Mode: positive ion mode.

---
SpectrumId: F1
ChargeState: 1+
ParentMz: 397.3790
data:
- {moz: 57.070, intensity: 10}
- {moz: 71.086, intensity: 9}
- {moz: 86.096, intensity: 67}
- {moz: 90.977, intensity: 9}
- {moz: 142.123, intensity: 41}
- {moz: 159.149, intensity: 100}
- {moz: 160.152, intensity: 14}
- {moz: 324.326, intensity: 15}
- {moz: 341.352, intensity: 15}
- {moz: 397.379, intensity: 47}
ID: C24H49N2O2+; most likely C24H48N2O2 as [M+H]+. No structure assigned. (p = 0.95). Eluted at 6.5 min.
Assigned peaks: 397.379 = C24H49N2O2+ (precursor); 341.352 = C21H45N2O+; 324.326 = C21H42NO+; 159.149 = C8H19N2O+; 142.123 = C8H16NO+; 86.096 = C5H12N+; 71.086 = C5H11+; 57.070 = C4H9+
Possible structures for C24H48N2O2 [M+H]+ (probability): CCCCCCCCCCCCCCCC(=O)NCCCCCNC(=O)CC (in silico), p=13%; none of these, p=87%

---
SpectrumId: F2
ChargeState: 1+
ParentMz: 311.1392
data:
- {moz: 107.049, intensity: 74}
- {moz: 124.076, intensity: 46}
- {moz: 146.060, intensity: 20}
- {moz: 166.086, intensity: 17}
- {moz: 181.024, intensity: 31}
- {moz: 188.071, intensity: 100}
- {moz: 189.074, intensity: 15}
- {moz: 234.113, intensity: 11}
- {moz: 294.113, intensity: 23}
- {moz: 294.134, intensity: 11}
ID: C18H19N2O3+; most likely C18H18N2O3 as [M+H]+. No structure assigned. (p = 0.98). Eluted at 3.0 min.
Assigned peaks: 294.113 = C18H16NO3+; 234.113 = C13H16NO3+; 188.071 = C11H10NO2+; 166.086 = C9H12NO2+; 146.060 = C9H8NO+; 124.076 = C7H10NO+; 107.049 = C7H7O+

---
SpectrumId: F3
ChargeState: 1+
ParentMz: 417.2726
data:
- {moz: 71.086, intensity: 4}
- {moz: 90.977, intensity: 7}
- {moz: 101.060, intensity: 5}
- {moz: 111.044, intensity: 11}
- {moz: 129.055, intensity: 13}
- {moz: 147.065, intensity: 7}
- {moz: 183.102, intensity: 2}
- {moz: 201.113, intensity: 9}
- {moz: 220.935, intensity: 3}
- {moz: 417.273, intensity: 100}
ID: Composition C22H38N2NaO4+; not identified further. This ion alone may not settle the call. (p = 0.95). Eluted at 3.8 min.
Assigned peaks: 417.273 = C22H38N2NaO4+ (precursor); 201.113 = C10H17O4+; 183.102 = C10H15O3+; 147.065 = C6H11O4+; 129.055 = C6H9O3+; 111.044 = C6H7O2+; 101.060 = C5H9O2+; 71.086 = C5H11+

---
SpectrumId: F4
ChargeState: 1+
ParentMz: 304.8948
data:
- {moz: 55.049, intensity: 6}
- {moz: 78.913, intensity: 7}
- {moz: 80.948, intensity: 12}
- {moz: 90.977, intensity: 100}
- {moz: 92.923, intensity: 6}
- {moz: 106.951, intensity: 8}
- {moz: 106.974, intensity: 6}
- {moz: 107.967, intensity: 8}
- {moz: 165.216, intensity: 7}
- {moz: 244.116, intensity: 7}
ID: Not annotated. Eluted at 4.0 min.

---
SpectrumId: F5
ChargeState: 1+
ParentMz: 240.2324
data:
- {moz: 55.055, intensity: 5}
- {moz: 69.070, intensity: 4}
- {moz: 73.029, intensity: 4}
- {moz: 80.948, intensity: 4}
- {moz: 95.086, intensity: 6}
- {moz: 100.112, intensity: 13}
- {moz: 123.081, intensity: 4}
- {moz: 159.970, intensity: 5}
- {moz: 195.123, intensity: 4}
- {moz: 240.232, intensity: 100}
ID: Composition C15H30NO+; not identified further. (p = 0.95). Eluted at 4.2 min.
Assigned peaks: 240.232 = C15H30NO+ (precursor); 123.081 = C8H11O+; 100.112 = C6H14N+; 95.086 = C7H11+; 69.070 = C5H9+; 55.055 = C4H7+

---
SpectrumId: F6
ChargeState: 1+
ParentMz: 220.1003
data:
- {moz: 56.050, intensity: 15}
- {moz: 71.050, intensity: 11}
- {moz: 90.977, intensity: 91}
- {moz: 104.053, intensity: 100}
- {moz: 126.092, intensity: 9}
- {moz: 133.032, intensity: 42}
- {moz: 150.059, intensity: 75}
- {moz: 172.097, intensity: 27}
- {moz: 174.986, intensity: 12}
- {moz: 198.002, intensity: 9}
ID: C9H18NO3S+; most likely C9H17NO3S as [M+H]+. No structure assigned. Likely class: Carboxylic acids and derivatives. (p = 0.97). Eluted at 2.6 min.
Assigned peaks: 172.097 = C8H14NO3+; 150.059 = C5H12NO2S+; 133.032 = C5H9O2S+; 126.092 = C7H12NO+; 104.053 = C4H10NS+; 71.050 = C4H7O+; 56.050 = C3H6N+
Possible structures for C9H17NO3S [M+H]+ (probability): Met-C4:0, CCCC(=O)NC(CCSC)C(=O)O, p=18%; none of these, p=82%

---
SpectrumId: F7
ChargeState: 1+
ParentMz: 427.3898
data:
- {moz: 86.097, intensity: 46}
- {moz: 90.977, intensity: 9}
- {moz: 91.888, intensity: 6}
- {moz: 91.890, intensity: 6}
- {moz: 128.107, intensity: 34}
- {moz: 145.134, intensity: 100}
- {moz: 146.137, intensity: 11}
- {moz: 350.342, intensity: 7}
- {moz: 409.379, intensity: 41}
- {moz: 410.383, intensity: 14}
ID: C25H51N2O3+; most likely C25H50N2O3 as [M+H]+. No structure assigned. (p = 0.97). Eluted at 5.4 min.
Assigned peaks: 409.379 = C25H49N2O2+; 350.342 = C23H44NO+; 145.134 = C7H17N2O+; 128.107 = C7H14NO+; 86.097 = C5H12N+
Possible structures for C25H50N2O3 [M+H]+ (probability): CCCCCCC(O)CCCCCCCCCCC(=O)NCCCCCNC(C)=O (in silico), p=13%; none of these, p=87%

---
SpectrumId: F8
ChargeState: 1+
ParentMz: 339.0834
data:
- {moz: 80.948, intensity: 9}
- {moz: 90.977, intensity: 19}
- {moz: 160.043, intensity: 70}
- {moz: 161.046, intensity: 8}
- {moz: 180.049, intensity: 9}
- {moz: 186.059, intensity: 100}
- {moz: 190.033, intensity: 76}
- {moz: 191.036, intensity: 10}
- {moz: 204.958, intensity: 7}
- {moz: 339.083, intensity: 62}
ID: [M+H]+ of C15H18N2O3S2. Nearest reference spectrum Pyochelin Methyl Ester, COC(=O)C1CSC(C2CSC(c3ccccc3O)=N2)N1C; the fit is partial, so an isomer is as likely. Class: Carboxylic acids and derivatives. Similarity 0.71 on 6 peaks. Eluted at 5.1 min.
Assigned peaks: 339.083 = C15H19N2O3S2+ (precursor); 190.033 = C10H8NOS+; 186.059 = C8H12NO2S+; 180.049 = C9H10NOS+; 160.043 = C6H10NO2S+

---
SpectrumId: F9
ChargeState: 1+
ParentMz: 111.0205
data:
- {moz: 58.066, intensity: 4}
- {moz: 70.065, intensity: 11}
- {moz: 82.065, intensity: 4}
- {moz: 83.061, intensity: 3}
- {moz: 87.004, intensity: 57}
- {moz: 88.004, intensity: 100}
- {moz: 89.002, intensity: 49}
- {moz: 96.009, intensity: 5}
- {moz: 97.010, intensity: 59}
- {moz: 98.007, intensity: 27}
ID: No confident match or formula. Eluted at 6.1 min.

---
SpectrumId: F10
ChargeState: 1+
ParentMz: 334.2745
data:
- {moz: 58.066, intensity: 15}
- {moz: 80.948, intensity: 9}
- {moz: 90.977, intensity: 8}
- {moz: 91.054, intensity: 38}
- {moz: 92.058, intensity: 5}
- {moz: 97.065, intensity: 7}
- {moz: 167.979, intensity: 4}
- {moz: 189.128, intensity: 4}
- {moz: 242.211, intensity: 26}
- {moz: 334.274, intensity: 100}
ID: Composition C21H36NO2+; not identified further. (p = 0.97). Eluted at 3.8 min.
Assigned peaks: 334.274 = C21H36NO2+ (precursor); 242.211 = C14H28NO2+; 189.128 = C13H17O+; 97.065 = C6H9O+; 91.054 = C7H7+; 58.066 = C3H8N+
Possible structures (probability): benzyl-(2-decoxy-2-oxoethyl)-dimethylazanium, CCCCCCCCCCOC(=O)C[N+](C)(C)Cc1ccccc1 as [M]+, p=22%; benzyl-dimethyl-(3-nonoxy-3-oxopropyl)azanium, CCCCCCCCCOC(=O)CC[N+](C)(C)Cc1ccccc1 as [M]+, p=6%; benzyl N-tridecylcarbamate, CCCCCCCCCCCCCNC(=O)OCc1ccccc1 as [M+H]+, p=5%; none of these, p=67%

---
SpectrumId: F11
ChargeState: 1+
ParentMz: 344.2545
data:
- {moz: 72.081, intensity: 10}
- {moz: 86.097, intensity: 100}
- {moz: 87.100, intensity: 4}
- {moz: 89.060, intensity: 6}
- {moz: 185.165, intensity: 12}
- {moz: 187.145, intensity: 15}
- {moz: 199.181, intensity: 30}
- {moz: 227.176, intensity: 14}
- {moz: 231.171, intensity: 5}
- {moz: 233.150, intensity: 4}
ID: C17H34N3O4+; most likely C17H33N3O4 as [M+H]+. No structure assigned. Likely class: Polypeptides. (p = 0.92). Eluted at 2.6 min.
Assigned peaks: 233.150 = C10H21N2O4+; 231.171 = C11H23N2O3+; 227.176 = C12H23N2O2+; 199.181 = C11H23N2O+; 187.145 = C9H19N2O2+; 185.165 = C10H21N2O+; 86.097 = C5H12N+; 72.081 = C4H10N+

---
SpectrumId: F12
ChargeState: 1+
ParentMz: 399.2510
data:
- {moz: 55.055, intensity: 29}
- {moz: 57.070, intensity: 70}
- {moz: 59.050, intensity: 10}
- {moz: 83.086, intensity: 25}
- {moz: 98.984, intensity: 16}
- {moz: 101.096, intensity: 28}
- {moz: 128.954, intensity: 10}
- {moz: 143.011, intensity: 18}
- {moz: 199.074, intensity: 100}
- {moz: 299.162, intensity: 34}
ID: Composition C18H40O7P+; not identified further. Likely class: Organic phosphoric acids and derivatives. (p = 1.00). Eluted at 5.6 min.
Assigned peaks: 299.162 = C12H28O6P+; 199.074 = C6H16O5P+; 143.011 = C2H8O5P+; 101.096 = C6H13O+; 98.984 = H4O4P+; 83.086 = C6H11+; 59.050 = C3H7O+; 57.070 = C4H9+; 55.055 = C4H7+

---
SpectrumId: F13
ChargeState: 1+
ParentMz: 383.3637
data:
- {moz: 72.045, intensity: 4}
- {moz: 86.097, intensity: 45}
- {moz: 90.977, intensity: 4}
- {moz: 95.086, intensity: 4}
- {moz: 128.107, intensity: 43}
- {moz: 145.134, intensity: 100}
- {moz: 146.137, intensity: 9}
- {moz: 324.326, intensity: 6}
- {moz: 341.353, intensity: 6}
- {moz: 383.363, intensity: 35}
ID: C23H47N2O2+; most likely C23H46N2O2 as [M+H]+. No structure assigned. (p = 0.98). Eluted at 6.3 min.
Assigned peaks: 383.363 = C23H47N2O2+ (precursor); 341.353 = C21H45N2O+; 324.326 = C21H42NO+; 145.134 = C7H17N2O+; 128.107 = C7H14NO+; 86.097 = C5H12N+; 72.045 = C3H6NO+
Possible structures for C23H46N2O2 [M+H]+ (probability): CCCCCCCCCCCCCCCC(=O)NCCCCCNC(C)=O (in silico), p=19%; none of these, p=81%

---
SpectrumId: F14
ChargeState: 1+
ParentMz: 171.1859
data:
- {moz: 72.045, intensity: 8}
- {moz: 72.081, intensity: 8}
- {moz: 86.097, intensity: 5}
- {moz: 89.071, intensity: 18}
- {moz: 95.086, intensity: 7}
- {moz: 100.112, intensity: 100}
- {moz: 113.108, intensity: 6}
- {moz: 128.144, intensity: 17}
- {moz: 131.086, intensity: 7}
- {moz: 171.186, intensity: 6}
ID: Composition C10H23N2+; not identified further. (p = 0.98). Eluted at 7.0 min.
Assigned peaks: 171.186 = C10H23N2+ (precursor); 128.144 = C8H18N+; 113.108 = C6H13N2+; 100.112 = C6H14N+; 86.097 = C5H12N+; 72.081 = C4H10N+

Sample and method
Organism: Homo sapiens
Mass spectrometer: Q Exactive
Preparation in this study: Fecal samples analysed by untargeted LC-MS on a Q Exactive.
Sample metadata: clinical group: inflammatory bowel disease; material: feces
Project: IBD Stool Samples Metabolomics
